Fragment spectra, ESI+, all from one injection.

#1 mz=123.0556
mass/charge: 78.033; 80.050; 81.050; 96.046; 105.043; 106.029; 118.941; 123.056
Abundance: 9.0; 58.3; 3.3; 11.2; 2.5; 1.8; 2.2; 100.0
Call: Nicotinamide, NC(=O)c1cccnc1; C6H6N2O, [M+H]+. No standard was run. Estimated probability 0.91. Retention time: 2.5 min.
Candidates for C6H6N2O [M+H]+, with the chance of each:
  Nicotinamide, NC(=O)c1cccnc1 (0.91)
  other (0.09)
Peak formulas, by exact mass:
  123.056 precursor
  96.046 C5H6NO+ (loss of HCN)
  80.050 C5H6N+ (loss of HNCO)
  78.033 C5H4N+ (loss of CH3NO)

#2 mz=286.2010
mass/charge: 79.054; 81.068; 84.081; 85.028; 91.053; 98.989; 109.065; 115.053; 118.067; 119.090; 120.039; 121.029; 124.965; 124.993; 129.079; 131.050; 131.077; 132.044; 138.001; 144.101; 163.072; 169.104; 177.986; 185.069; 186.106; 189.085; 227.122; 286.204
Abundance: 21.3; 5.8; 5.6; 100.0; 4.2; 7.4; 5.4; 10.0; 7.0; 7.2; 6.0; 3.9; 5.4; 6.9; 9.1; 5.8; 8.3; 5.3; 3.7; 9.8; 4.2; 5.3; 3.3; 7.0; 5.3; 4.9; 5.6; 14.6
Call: Ion formula C15H28NO4+; adduct and structure open. Likely class: Fatty Acyls. Estimated probability 0.97. Retention time: 2.6 min.
Peak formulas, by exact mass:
  144.101 C7H14NO2+
  132.044 C8H6NO+
  131.050 C9H7O+
  115.053 C9H7+
  109.065 C7H9O+
  91.053 C7H7+
  85.028 C4H5O2+
  84.081 C5H10N+
  79.054 C6H7+

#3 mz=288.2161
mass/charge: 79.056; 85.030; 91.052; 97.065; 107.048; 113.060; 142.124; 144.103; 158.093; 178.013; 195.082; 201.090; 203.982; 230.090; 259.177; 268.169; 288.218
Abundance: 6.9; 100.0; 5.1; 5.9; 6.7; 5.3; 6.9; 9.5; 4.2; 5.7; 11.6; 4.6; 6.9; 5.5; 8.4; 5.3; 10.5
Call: Ion formula C15H30NO4+; adduct and structure open. Estimated probability 0.97. Retention time: 2.7 min.
Peak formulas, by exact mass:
  288.218 precursor
  144.103 C7H14NO2+
  142.124 C8H16NO+
  113.060 C6H9O2+
  107.048 C7H7O+
  97.065 C6H9O+
  91.052 C7H7+
  85.030 C4H5O2+

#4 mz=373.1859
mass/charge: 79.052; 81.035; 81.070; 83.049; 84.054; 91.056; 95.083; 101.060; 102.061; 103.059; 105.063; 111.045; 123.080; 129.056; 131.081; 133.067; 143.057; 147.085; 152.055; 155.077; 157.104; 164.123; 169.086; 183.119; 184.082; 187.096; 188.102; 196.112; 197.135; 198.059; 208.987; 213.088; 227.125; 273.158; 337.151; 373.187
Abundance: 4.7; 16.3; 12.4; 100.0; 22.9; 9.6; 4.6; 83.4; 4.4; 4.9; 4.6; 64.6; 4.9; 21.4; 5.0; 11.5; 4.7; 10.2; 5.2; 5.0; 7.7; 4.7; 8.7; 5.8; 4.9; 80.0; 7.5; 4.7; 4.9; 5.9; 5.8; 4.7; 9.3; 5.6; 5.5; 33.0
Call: Ion formula C18H29O8+; adduct and structure open. This ion alone may not settle the call. Estimated probability 0.98. Retention time: 2.7 min.
Peak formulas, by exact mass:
  373.187 precursor
  227.125 C12H19O4+
  187.096 C9H15O4+
  169.086 C9H13O3+
  129.056 C6H9O3+
  123.080 C8H11O+
  111.045 C6H7O2+
  101.060 C5H9O2+
  83.049 C5H7O+
  81.070 C6H9+
  81.035 C5H5O+

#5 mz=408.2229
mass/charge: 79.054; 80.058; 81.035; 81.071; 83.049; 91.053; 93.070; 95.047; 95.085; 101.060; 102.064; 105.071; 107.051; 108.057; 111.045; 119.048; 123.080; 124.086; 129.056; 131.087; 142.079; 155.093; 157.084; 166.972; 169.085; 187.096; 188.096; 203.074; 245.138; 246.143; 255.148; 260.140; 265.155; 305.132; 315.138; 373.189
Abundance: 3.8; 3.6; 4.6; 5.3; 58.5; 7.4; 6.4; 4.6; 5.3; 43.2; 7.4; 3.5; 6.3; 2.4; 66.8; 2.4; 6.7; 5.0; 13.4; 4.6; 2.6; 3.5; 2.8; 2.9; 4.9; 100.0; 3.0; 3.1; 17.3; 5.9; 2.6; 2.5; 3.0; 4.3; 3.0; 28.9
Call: Ion C18H34NO9+, likely [M+NH4]+ of C18H30O9; structure open. Estimated probability 0.94. Retention time: 2.7 min.
Candidates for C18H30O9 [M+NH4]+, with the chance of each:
  CC(COC(=O)CCCCC(=O)O)OCC(C)OC(=O)CCCCC(=O)O (0.19)
  CC(COCC(C)OC(=O)CCCCC(=O)O)OC(=O)CCCCC(=O)O (in silico) (0.08)
  other (0.73)
Peak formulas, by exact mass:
  245.138 C12H21O5+
  187.096 C9H15O4+
  169.085 C9H13O3+
  129.056 C6H9O3+
  123.080 C8H11O+
  111.045 C6H7O2+
  101.060 C5H9O2+
  95.085 C7H11+
  93.070 C7H9+
  91.053 C7H7+
  83.049 C5H7O+
  81.071 C6H9+

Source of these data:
Organism or sample type: Mus musculus
Instrument: maXis
Material: heart tissue
Health: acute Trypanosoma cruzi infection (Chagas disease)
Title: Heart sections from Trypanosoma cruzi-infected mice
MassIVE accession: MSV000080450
